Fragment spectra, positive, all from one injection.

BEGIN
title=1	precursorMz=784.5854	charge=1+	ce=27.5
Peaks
57.071 21
60.082 13
71.086 18
81.071 14
83.086 13
85.102 12
86.097 145 C5H12N+
95.086 20
96.962 11
104.107 12
109.102 14
125.000 24
146.982 328 C2H5NaO4P+
184.074 999
207.040 19
309.279 37
579.535 79
601.517 102 C37H70NaO4+
725.509 21
784.584 11 C42H84NNaO8P+ (precursor)
END
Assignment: Composition C42H84NNaO8P+; not identified further. Likely class: Glycerophospholipids. RT 12.8 min.

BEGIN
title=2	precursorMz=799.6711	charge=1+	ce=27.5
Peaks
60.082 15
86.097 63 C5H12N+
125.000 22
184.074 999 C5H15NO4P+
END
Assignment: [M+H]+ of SM 41:2;O2, C46H91N2O6P. RT 13.7 min.

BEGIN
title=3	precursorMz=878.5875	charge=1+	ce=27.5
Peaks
69.071 18
71.074 32
71.086 31
81.071 30
83.086 29
85.102 20
86.097 346 C5H12N+
90.067 14
95.086 49 C7H11+
96.964 24
97.102 33
109.102 40 C8H13+
111.117 14
121.102 16
123.117 28
135.117 20
146.982 999 C2H5NaO4P+
184.074 11
188.009 10
207.040 50 C5H13NaO5P+
265.253 29
313.274 10
467.255 45 C23H41NaO6P+
469.271 15
526.326 12
577.520 23
579.535 19
605.551 334
627.533 795 C39H72NaO4+
751.457 13
751.526 349 C41H77NaO8P+
810.600 260
END
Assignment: Composition C47H86NNaO10P+; not identified further. This ion alone may not settle the call. RT 12.7 min.

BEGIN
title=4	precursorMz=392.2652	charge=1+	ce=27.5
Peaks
57.071 98 C4H9+
80.949 180
90.977 199
96.964 494
129.019 554 C5H5O4+
149.024 268 C8H5O3+
164.921 459
185.081 999 C9H13O4+
245.140 158 C12H21O5+
259.155 122 C13H23O5+
306.852 513
322.199 149
END
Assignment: C19H38NO7+; most likely C19H34O7 as [M+NH4]+. No structure assigned. RT 34.7 min.
Ranked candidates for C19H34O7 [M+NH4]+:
- tripropyl 2-butoxypropane-1,2,3-tricarboxylate, CCCCOC(CC(=O)OCCC)(CC(=O)OCCC)C(=O)OCCC (6%)
- dibutyl 3-(2-butoxy-2-oxoethyl)-3-hydroxypentanedioate, CCCCOC(=O)CC(O)(CC(=O)OCCCC)CC(=O)OCCCC (4%)
- CCCCCOC(=O)CC(O)(CC(=O)OCCCC)C(=O)OCCCC (in silico) (4%)
- none of these (86%)

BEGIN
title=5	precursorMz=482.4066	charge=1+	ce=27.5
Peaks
57.071 93 C4H9+
71.086 119 C5H11+
76.895 32
80.949 56
81.873 38
81.945 33
82.946 33
85.102 76 C6H13+
87.045 35
87.081 36
89.060 999
90.977 73
96.964 112
100.991 33
107.071 94 C4H11O3+
107.967 58
112.135 35
116.939 32
133.086 967
149.118 180 C7H17O3+
159.083 61
164.921 42
171.978 36
177.112 241
183.175 37
195.123 61 C8H19O5+
220.935 55
227.200 39
239.150 40
240.232 202 C15H30NO+
241.236 243
242.248 128 C15H32NO+
243.251 56
283.175 208 C12H27O7+
324.042 33
435.374 33
END
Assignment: Composition C25H56NO7+; not identified further. Likely class: Organooxygen compounds. RT 13.9 min.

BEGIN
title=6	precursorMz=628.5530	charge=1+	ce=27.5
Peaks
57.071 364 C4H9+
67.055 69 C5H7+
69.071 85 C5H9+
71.086 191 C5H11+
81.071 145 C6H9+
83.086 155 C6H11+
85.102 121 C6H13+
89.060 219
95.086 229 C7H11+
96.964 148
97.102 93 C7H13+
109.102 135 C8H13+
121.102 36
123.117 102 C9H15+
127.112 177 C8H15O+
133.086 178
135.117 40
145.123 79 C8H17O2+
149.118 67 C7H17O3+
155.143 74 C10H19O+
177.113 44
220.935 47
250.254 112 C17H32N+
262.253 999 C18H32N+
280.264 171 C18H34NO+
285.009 36
288.922 92
309.280 62 C20H37O2+
313.274 231 C19H37O3+
327.253 107 C19H35O4+
341.306 47 C21H41O3+
355.285 376 C21H39O4+
357.148 82
383.316 84 C23H43O4+
439.378 118
467.409 238
END
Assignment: Composition C37H74NO6+; not identified further. Likely class: Glycerolipids. RT 14.0 min.

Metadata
Sample origin: Homo sapiens
Instrument: Thermo Q Exactive Orbitrap
This injection: clinical group: healthy; extract: acetonitrile phase (polar lipids); material: adipose tissue; extraction phase: ACN; sample source: Abdominal WAT; chromatography: Reversed phase; Thermo Accucore C18 (150 x 2.1mm,2.6um)
Dataset: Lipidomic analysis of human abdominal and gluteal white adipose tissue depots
